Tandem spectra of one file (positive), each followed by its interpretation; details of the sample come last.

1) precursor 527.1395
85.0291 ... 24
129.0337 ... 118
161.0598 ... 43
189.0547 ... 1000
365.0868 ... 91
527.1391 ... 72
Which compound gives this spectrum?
Best ion formula, uncertain: C23H27O14+. CE 27.5.
Peak formulas, by exact mass: 527.1391 precursor; 365.0868 C17H17O9+; 189.0547 C11H9O3+; 161.0598 C10H9O2+; 129.0337 C9H5O+

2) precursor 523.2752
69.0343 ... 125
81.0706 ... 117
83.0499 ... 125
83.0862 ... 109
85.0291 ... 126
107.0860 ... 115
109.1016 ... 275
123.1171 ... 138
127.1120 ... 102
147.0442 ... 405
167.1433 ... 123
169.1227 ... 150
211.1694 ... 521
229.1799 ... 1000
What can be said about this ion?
Ion formula C24H43O12+; adduct and structure open. CE 27.5.
Peak formulas, by exact mass: 229.1799 C13H25O3+; 211.1694 C13H23O2+; 169.1227 C10H17O2+; 167.1433 C11H19O+; 147.0442 C9H7O2+; 127.1120 C8H15O+; 123.1171 C9H15+; 109.1016 C8H13+; 107.0860 C8H11+; 85.0291 C4H5O2+; 83.0862 C6H11+; 83.0499 C5H7O+; 81.0706 C6H9+; 69.0343 C4H5O+

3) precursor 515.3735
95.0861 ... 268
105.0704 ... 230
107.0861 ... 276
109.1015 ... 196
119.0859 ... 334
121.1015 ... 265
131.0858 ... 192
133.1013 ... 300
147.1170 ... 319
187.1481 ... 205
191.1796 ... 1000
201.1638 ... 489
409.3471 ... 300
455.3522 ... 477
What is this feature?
Ion formula C32H51O5+; adduct and structure open. Likely class: Prenol lipids. CE 27.5.
Peak formulas, by exact mass: 455.3522 C30H47O3+ loss of C2H4O2; 409.3471 C29H45O+; 201.1638 C15H21+; 191.1796 C14H23+; 187.1481 C14H19+; 147.1170 C11H15+; 133.1013 C10H13+; 131.0858 C10H11+; 121.1015 C9H13+; 119.0859 C9H11+; 109.1015 C8H13+; 107.0861 C8H11+; 105.0704 C8H9+; 95.0861 C7H11+

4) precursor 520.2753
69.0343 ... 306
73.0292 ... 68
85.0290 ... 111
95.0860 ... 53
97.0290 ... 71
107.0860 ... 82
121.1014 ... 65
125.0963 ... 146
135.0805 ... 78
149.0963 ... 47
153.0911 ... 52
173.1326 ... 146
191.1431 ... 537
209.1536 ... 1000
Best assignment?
Ion C24H42NO11+, likely [M+NH4]+ of C24H38O11; structure open. CE 27.5.
Structure candidates for C24H38O11 [M+NH4]+, most likely first: 9% CC1=C(C=CC(C)OC2OC(COC3OCC(O)C(O)C3O)C(O)C(O)C2O)C(C)(C)CC(=O)C1; 3% CC(=O)C=CC1=C(C)CC(OC2OC(COC3OCC(O)(CO)C3O)C(O)C(O)C2O)CC1(C)C; 88% none of these
Peak formulas, by exact mass: 209.1536 C13H21O2+; 191.1431 C13H19O+; 173.1326 C13H17+; 153.0911 C9H13O2+; 149.0963 C10H13O+; 135.0805 C9H11O+; 125.0963 C8H13O+; 121.1014 C9H13+; 107.0860 C8H11+; 97.0290 C5H5O2+; 95.0860 C7H11+; 85.0290 C4H5O2+; 73.0292 C3H5O2+; 69.0343 C4H5O+

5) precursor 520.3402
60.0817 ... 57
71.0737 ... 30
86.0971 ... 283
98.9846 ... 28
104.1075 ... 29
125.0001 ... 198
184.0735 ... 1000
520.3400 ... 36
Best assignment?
Fragments are those of a lysophosphatidylcholine. Mass fits LPC 18:2, C26H50NO7P, as [M+H]+. The chain is known only by its carbons and double bonds. CE 27.5.
Peak formulas, by exact mass: 520.3400 precursor; 184.0735 C5H15NO4P+; 125.0001 C2H6O4P+; 86.0971 C5H12N+; 60.0817 C3H10N+

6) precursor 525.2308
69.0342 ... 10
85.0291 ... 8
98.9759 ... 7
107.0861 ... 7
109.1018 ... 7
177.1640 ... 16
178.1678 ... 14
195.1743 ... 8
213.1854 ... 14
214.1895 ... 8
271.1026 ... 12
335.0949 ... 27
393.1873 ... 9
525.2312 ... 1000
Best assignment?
Ion C24H38NaO11+, likely [M+Na]+ of C24H38O11; structure open. Likely class: Fatty Acyls. CE 27.5.
Structure candidates for C24H38O11 [M+Na]+, most likely first: 10% CC1=C(C=CC(C)OC2OC(COC3OCC(O)C(O)C3O)C(O)C(O)C2O)C(C)(C)CC(=O)C1; 10% CC1=C(C=CC(C)OC2OC(CO)C(O)C(O)C2OC2OCC(O)(CO)C2O)C(C)(C)CC(=O)C1; 5% 3-Oxo-alpha-ionol 9-[apiosyl-(1->6)-glucoside], CC1=CC(=O)CC(C)(C)C1C=CC(C)OC1OC(COC2OCC(O)(CO)C2O)C(O)C(O)C1O; 4% CC1=CC(=O)CC(C)(C)C1C=CC(C)OC1OC(COC2OC(CO)C(O)C2O)C(O)C(O)C1O; 71% none of these
Peak formulas, by exact mass: 525.2312 precursor; 335.0949 C11H20NaO10+; 271.1026 C9H19O9+; 213.1854 C13H25O2+; 195.1743 C13H23O+; 177.1640 C13H21+; 109.1018 C8H13+; 107.0861 C8H11+; 85.0291 C4H5O2+; 69.0342 C4H5O+

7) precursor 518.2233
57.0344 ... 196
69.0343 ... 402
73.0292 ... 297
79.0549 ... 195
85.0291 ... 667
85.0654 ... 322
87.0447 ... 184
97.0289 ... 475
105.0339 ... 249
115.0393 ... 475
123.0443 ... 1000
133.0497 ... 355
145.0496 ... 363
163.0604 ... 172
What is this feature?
Ion C23H36NO12+, likely [M+NH4]+ of C23H32O12; structure open. CE 27.5.
Peak formulas, by exact mass: 163.0604 C6H11O5+; 145.0496 C6H9O4+; 133.0497 C5H9O4+; 123.0443 C7H7O2+; 115.0393 C5H7O3+; 105.0339 C7H5O+; 97.0289 C5H5O2+; 87.0447 C4H7O2+; 85.0654 C5H9O+; 85.0291 C4H5O2+; 79.0549 C6H7+; 73.0292 C3H5O2+; 69.0343 C4H5O+; 57.0344 C3H5O+

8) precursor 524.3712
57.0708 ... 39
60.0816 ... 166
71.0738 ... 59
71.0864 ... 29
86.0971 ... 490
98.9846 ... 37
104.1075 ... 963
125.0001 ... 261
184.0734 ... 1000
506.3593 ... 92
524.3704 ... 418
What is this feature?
[M+H]+ of LPC 18:0, C26H54NO7P (rule-based lipid annotation). CE 27.5.
Peak formulas, by exact mass: 524.3704 precursor; 184.0734 C5H15NO4P+; 125.0001 C2H6O4P+; 104.1075 C5H14NO+; 86.0971 C5H12N+; 60.0816 C3H10N+

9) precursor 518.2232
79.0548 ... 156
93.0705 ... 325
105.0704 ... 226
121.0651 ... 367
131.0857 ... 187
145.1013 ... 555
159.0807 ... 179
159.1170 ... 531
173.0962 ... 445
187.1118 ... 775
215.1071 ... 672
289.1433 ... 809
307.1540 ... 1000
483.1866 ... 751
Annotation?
Ion C23H36NO12+, likely [M+NH4]+ of C23H32O12; structure open. CE 27.5.
Peak formulas, by exact mass: 483.1866 C23H31O11+ loss of H2O + NH3; 307.1540 C17H23O5+; 289.1433 C17H21O4+; 215.1071 C14H15O2+; 187.1118 C13H15O+; 173.0962 C12H13O+; 159.1170 C12H15+; 159.0807 C11H11O+; 145.1013 C11H13+; 131.0857 C10H11+; 121.0651 C8H9O+; 105.0704 C8H9+; 93.0705 C7H9+; 79.0548 C6H7+

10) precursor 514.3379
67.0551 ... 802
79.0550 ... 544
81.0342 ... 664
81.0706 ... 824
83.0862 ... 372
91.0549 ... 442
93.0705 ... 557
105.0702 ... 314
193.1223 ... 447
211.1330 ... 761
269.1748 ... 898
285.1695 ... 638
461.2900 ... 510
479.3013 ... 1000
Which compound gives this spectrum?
Ion C27H48NO8+, likely [M+NH4]+ of C27H44O8; structure open. CE 27.5.
Peak formulas, by exact mass: 479.3013 C27H43O7+ loss of H2O + NH3; 461.2900 C27H41O6+ loss of 2 H2O + NH3; 285.1695 C15H25O5+; 269.1748 C15H25O4+; 211.1330 C12H19O3+; 193.1223 C12H17O2+; 105.0702 C8H9+; 93.0705 C7H9+; 91.0549 C7H7+; 83.0862 C6H11+; 81.0706 C6H9+; 81.0342 C5H5O+; 79.0550 C6H7+; 67.0551 C5H7+

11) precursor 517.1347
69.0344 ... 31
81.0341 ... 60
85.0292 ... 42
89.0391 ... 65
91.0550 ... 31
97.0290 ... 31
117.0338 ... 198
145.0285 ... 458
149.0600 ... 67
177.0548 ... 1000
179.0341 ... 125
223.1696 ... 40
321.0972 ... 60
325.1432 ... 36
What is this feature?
Ion C25H25O12+, likely [M+H]+ of C25H24O12; structure open. CE 27.5.
Structure candidates for C25H24O12 [M+H]+, most likely first: 13% COc1cc(C=CC(=O)OCC2OC(Oc3ccc4ccc(=O)oc4c3O)C(O)C(O)C2O)ccc1O (in silico); 7% COc1cc(C=CC(=O)OCC2OC(Oc3cc4ccc(=O)oc4cc3O)C(O)C(O)C2O)ccc1O (in silico); 80% none of these
Peak formulas, by exact mass: 321.0972 C16H17O7+; 179.0341 C9H7O4+; 177.0548 C10H9O3+; 149.0600 C9H9O2+; 145.0285 C9H5O2+; 117.0338 C8H5O+; 89.0391 C7H5+; 85.0292 C4H5O2+; 81.0341 C5H5O+

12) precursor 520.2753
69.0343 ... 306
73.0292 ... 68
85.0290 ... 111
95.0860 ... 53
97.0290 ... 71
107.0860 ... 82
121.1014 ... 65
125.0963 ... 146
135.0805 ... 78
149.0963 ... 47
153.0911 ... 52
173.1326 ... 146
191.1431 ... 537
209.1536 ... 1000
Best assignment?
Ion C24H42NO11+, likely [M+NH4]+ of C24H38O11; structure open. CE 27.5.
Structure candidates for C24H38O11 [M+NH4]+, most likely first: 9% CC1=C(C=CC(C)OC2OC(COC3OCC(O)C(O)C3O)C(O)C(O)C2O)C(C)(C)CC(=O)C1; 3% CC(=O)C=CC1=C(C)CC(OC2OC(COC3OCC(O)(CO)C3O)C(O)C(O)C2O)CC1(C)C; 88% none of these
Peak formulas, by exact mass: 209.1536 C13H21O2+; 191.1431 C13H19O+; 173.1326 C13H17+; 153.0911 C9H13O2+; 149.0963 C10H13O+; 135.0805 C9H11O+; 125.0963 C8H13O+; 121.1014 C9H13+; 107.0860 C8H11+; 97.0290 C5H5O2+; 95.0860 C7H11+; 85.0290 C4H5O2+; 73.0292 C3H5O2+; 69.0343 C4H5O+

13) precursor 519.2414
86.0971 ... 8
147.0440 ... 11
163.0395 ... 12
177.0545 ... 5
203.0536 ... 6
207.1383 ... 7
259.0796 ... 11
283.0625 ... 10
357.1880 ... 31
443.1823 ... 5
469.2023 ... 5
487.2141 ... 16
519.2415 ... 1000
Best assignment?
No confident match or formula. CE 27.5.

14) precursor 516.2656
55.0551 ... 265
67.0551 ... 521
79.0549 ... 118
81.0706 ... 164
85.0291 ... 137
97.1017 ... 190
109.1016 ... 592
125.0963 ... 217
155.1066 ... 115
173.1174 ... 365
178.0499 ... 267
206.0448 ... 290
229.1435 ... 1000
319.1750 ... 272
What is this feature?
Ion formula C21H42NO13+; adduct and structure open. CE 27.5.
Peak formulas, by exact mass: 319.1750 C15H27O7+; 229.1435 C12H21O4+; 206.0448 C10H8NO4+; 178.0499 C9H8NO3+; 173.1174 C9H17O3+; 155.1066 C9H15O2+; 125.0963 C8H13O+; 109.1016 C8H13+; 97.1017 C7H13+; 85.0291 C4H5O2+; 81.0706 C6H9+; 79.0549 C6H7+; 67.0551 C5H7+; 55.0551 C4H7+

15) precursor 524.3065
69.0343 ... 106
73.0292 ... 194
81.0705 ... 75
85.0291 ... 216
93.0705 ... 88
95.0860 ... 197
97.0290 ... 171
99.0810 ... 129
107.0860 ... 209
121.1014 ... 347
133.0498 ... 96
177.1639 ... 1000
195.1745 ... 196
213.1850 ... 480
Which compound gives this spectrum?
Ion C24H46NO11+, likely [M+NH4]+ of C24H42O11; structure open. Likely class: Prenol lipids. CE 27.5.
Peak formulas, by exact mass: 213.1850 C13H25O2+; 195.1745 C13H23O+; 177.1639 C13H21+; 133.0498 C5H9O4+; 121.1014 C9H13+; 107.0860 C8H11+; 99.0810 C6H11O+; 97.0290 C5H5O2+; 95.0860 C7H11+; 93.0705 C7H9+; 85.0291 C4H5O2+; 81.0705 C6H9+; 73.0292 C3H5O2+; 69.0343 C4H5O+

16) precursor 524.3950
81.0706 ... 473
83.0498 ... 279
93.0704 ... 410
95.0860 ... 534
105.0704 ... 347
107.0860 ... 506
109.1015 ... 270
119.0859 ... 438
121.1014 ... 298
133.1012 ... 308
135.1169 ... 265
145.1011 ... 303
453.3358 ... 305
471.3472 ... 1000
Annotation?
C30H54NO6+ fits the precursor and fragments; [M+NH4]+ of C30H50O6. Structure not assigned. CE 27.5.
Peak formulas, by exact mass: 471.3472 C30H47O4+ loss of 2 H2O + NH3; 145.1011 C11H13+; 135.1169 C10H15+; 133.1012 C10H13+; 121.1014 C9H13+; 119.0859 C9H11+; 109.1015 C8H13+; 107.0860 C8H11+; 105.0704 C8H9+; 95.0860 C7H11+; 93.0704 C7H9+; 83.0498 C5H7O+; 81.0706 C6H9+

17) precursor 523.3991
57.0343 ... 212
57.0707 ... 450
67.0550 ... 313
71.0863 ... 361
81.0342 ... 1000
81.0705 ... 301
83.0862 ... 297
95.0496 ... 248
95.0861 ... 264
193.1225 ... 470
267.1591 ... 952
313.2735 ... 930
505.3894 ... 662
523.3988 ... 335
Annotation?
Ion C31H55O6+, likely [M+H]+ of C31H54O6; structure open. CE 27.5.
Peak formulas, by exact mass: 523.3988 precursor; 505.3894 C31H53O5+ loss of H2O; 313.2735 C19H37O3+; 267.1591 C15H23O4+; 193.1225 C12H17O2+; 95.0861 C7H11+; 95.0496 C6H7O+; 83.0862 C6H11+; 81.0705 C6H9+; 81.0342 C5H5O+; 71.0863 C5H11+; 67.0550 C5H7+; 57.0707 C4H9+; 57.0343 C3H5O+

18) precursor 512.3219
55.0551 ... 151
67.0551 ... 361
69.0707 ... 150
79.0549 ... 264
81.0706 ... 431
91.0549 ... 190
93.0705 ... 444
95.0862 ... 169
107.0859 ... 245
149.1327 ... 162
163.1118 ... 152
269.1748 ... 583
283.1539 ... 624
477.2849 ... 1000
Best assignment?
Ion C27H46NO8+, likely [M+NH4]+ of C27H42O8; structure open. CE 27.5.
Peak formulas, by exact mass: 477.2849 C27H41O7+ loss of H2O + NH3; 283.1539 C15H23O5+; 269.1748 C15H25O4+; 163.1118 C11H15O+; 149.1327 C11H17+; 107.0859 C8H11+; 95.0862 C7H11+; 93.0705 C7H9+; 91.0549 C7H7+; 81.0706 C6H9+; 79.0549 C6H7+; 69.0707 C5H9+; 67.0551 C5H7+; 55.0551 C4H7+

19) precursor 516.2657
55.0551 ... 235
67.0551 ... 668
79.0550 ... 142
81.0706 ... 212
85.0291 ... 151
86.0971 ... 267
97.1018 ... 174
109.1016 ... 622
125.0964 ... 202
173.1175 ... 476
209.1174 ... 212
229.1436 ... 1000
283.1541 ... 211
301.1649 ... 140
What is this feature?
Ion formula C21H42NO13+; adduct and structure open. CE 27.5.
Peak formulas, by exact mass: 283.1541 C15H23O5+; 229.1436 C12H21O4+; 209.1174 C12H17O3+; 173.1175 C9H17O3+; 125.0964 C8H13O+; 109.1016 C8H13+; 97.1018 C7H13+; 85.0291 C4H5O2+; 81.0706 C6H9+; 79.0550 C6H7+; 67.0551 C5H7+; 55.0551 C4H7+

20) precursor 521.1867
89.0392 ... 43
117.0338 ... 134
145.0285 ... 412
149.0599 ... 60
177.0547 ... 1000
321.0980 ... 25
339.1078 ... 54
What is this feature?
Ion formula C22H33O14+; adduct and structure open. Likely class: Fatty Acyls. CE 27.5.
Peak formulas, by exact mass: 339.1078 C16H19O8+; 177.0547 C10H9O3+; 149.0599 C9H9O2+; 145.0285 C9H5O2+; 117.0338 C8H5O+; 89.0392 C7H5+

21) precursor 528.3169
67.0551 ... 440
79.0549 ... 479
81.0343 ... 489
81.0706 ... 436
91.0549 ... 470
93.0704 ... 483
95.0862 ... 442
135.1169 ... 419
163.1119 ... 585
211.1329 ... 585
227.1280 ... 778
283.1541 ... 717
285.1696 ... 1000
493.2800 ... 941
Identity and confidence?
Ion C27H46NO9+, likely [M+NH4]+ of C27H42O9; structure open. CE 27.5.
Peak formulas, by exact mass: 493.2800 C27H41O8+ loss of H2O + NH3; 285.1696 C15H25O5+; 283.1541 C15H23O5+; 227.1280 C12H19O4+; 211.1329 C12H19O3+; 163.1119 C11H15O+; 135.1169 C10H15+; 95.0862 C7H11+; 93.0704 C7H9+; 91.0549 C7H7+; 81.0706 C6H9+; 81.0343 C5H5O+; 79.0549 C6H7+; 67.0551 C5H7+

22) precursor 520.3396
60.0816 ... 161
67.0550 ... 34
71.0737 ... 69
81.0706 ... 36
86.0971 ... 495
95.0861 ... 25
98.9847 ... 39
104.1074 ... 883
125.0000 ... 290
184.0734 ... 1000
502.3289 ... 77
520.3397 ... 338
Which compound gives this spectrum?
Fragments are those of a lysophosphatidylcholine. Mass fits LPC 18:2, C26H50NO7P, as [M+H]+. Double-bond position and branching are not determined. CE 27.5.
Peak formulas, by exact mass: 520.3397 precursor; 502.3289 C26H49NO6P+ loss of H2O; 184.0734 C5H15NO4P+; 125.0000 C2H6O4P+; 104.1074 C5H14NO+; 86.0971 C5H12N+; 60.0816 C3H10N+

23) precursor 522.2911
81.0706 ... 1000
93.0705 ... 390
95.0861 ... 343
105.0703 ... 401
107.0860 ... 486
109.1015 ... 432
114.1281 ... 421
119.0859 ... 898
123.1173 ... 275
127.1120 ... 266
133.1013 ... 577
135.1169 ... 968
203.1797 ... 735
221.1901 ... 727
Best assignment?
Ion formula C24H44NO11+; adduct and structure open. CE 27.5.
Peak formulas, by exact mass: 221.1901 C15H25O+; 203.1797 C15H23+; 135.1169 C10H15+; 133.1013 C10H13+; 127.1120 C8H15O+; 123.1173 C9H15+; 119.0859 C9H11+; 109.1015 C8H13+; 107.0860 C8H11+; 105.0703 C8H9+; 95.0861 C7H11+; 93.0705 C7H9+; 81.0706 C6H9+

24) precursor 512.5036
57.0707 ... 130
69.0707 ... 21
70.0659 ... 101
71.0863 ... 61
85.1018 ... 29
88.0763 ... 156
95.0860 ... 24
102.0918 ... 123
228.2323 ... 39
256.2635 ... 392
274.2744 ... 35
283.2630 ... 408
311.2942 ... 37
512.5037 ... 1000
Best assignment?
Ion formula C32H66NO3+; adduct and structure open. CE 27.5.
Peak formulas, by exact mass: 512.5037 precursor; 283.2630 C18H35O2+; 274.2744 C16H36NO2+; 256.2635 C16H34NO+; 228.2323 C14H30NO+; 102.0918 C5H12NO+; 95.0860 C7H11+; 88.0763 C4H10NO+; 85.1018 C6H13+; 71.0863 C5H11+; 70.0659 C4H8N+; 69.0707 C5H9+; 57.0707 C4H9+

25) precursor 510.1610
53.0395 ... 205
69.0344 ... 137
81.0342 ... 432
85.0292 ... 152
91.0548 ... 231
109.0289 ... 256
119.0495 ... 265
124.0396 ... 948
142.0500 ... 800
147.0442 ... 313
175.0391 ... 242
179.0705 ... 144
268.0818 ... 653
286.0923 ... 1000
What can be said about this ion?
Ion formula C23H28NO12+; adduct and structure open. CE 27.5.
Peak formulas, by exact mass: 286.0923 C12H16NO7+; 268.0818 C12H14NO6+; 179.0705 C10H11O3+; 175.0391 C10H7O3+; 147.0442 C9H7O2+; 142.0500 C6H8NO3+; 124.0396 C6H6NO2+; 119.0495 C8H7O+; 109.0289 C6H5O2+; 91.0548 C7H7+; 85.0292 C4H5O2+; 81.0342 C5H5O+; 69.0344 C4H5O+; 53.0395 C4H5+

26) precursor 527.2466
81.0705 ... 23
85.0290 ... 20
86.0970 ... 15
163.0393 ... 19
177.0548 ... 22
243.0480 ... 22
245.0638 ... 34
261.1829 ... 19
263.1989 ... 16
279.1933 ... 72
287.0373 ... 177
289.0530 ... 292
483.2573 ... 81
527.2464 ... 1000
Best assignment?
Ion C24H40NaO11+, likely [M+Na]+ of C24H40O11; structure open. CE 27.5.
Peak formulas, by exact mass: 527.2464 precursor; 483.2573 C23H40NaO9+ loss of CO2; 289.0530 C9H14NaO9+; 287.0373 C9H12NaO9+; 279.1933 C15H28NaO3+; 263.1989 C15H28NaO2+; 261.1829 C15H26NaO2+; 245.0638 C8H14NaO7+; 243.0480 C8H12NaO7+; 177.0548 C10H9O3+; 163.0393 C9H7O3+; 85.0290 C4H5O2+; 81.0705 C6H9+

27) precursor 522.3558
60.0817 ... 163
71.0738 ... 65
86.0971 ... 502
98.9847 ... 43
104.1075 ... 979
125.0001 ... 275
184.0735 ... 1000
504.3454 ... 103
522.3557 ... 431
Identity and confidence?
lysophosphatidylcholine; LPC 18:1; C26H52NO7P; [M+H]+. Double-bond position and branching are not determined. CE 27.5.
Peak formulas, by exact mass: 522.3557 precursor; 504.3454 C26H51NO6P+ loss of H2O; 184.0735 C5H15NO4P+; 125.0001 C2H6O4P+; 104.1075 C5H14NO+; 98.9847 H4O4P+; 86.0971 C5H12N+; 60.0817 C3H10N+

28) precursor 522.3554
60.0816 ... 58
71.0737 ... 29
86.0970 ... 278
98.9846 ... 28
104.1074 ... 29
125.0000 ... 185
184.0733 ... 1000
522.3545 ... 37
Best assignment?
LPC 18:1, C26H52NO7P, [M+H]+; lysophosphatidylcholine by its class-specific fragments. Double-bond position and branching are not determined. CE 27.5.
Peak formulas, by exact mass: 522.3545 precursor; 184.0733 C5H15NO4P+; 125.0000 C2H6O4P+; 86.0970 C5H12N+; 60.0816 C3H10N+

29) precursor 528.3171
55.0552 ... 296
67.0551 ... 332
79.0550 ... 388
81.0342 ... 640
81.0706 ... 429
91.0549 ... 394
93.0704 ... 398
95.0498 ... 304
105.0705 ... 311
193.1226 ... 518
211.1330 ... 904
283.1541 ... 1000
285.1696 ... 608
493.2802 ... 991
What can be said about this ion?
Ion C27H46NO9+, likely [M+NH4]+ of C27H42O9; structure open. CE 27.5.
Peak formulas, by exact mass: 493.2802 C27H41O8+ loss of H2O + NH3; 285.1696 C15H25O5+; 283.1541 C15H23O5+; 211.1330 C12H19O3+; 193.1226 C12H17O2+; 105.0705 C8H9+; 95.0498 C6H7O+; 93.0704 C7H9+; 91.0549 C7H7+; 81.0706 C6H9+; 81.0342 C5H5O+; 79.0550 C6H7+; 67.0551 C5H7+; 55.0552 C4H7+

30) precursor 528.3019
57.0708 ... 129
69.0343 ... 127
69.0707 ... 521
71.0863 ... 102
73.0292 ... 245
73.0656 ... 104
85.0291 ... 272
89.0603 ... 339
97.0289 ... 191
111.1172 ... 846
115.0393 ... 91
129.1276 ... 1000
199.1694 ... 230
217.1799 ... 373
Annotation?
Ion C23H46NO12+, likely [M+NH4]+ of C23H42O12; structure open. CE 27.5.
Peak formulas, by exact mass: 217.1799 C12H25O3+; 199.1694 C12H23O2+; 129.1276 C8H17O+; 115.0393 C5H7O3+; 111.1172 C8H15+; 97.0289 C5H5O2+; 89.0603 C4H9O2+; 85.0291 C4H5O2+; 73.0656 C4H9O+; 73.0292 C3H5O2+; 71.0863 C5H11+; 69.0707 C5H9+; 69.0343 C4H5O+; 57.0708 C4H9+

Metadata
Source given for the study: Gardenia jasminoides
Mass spectrometer: Q Exactive
Project: Reference metabolome of Gardenia jasminoides, several tissues, redundant spectra removed
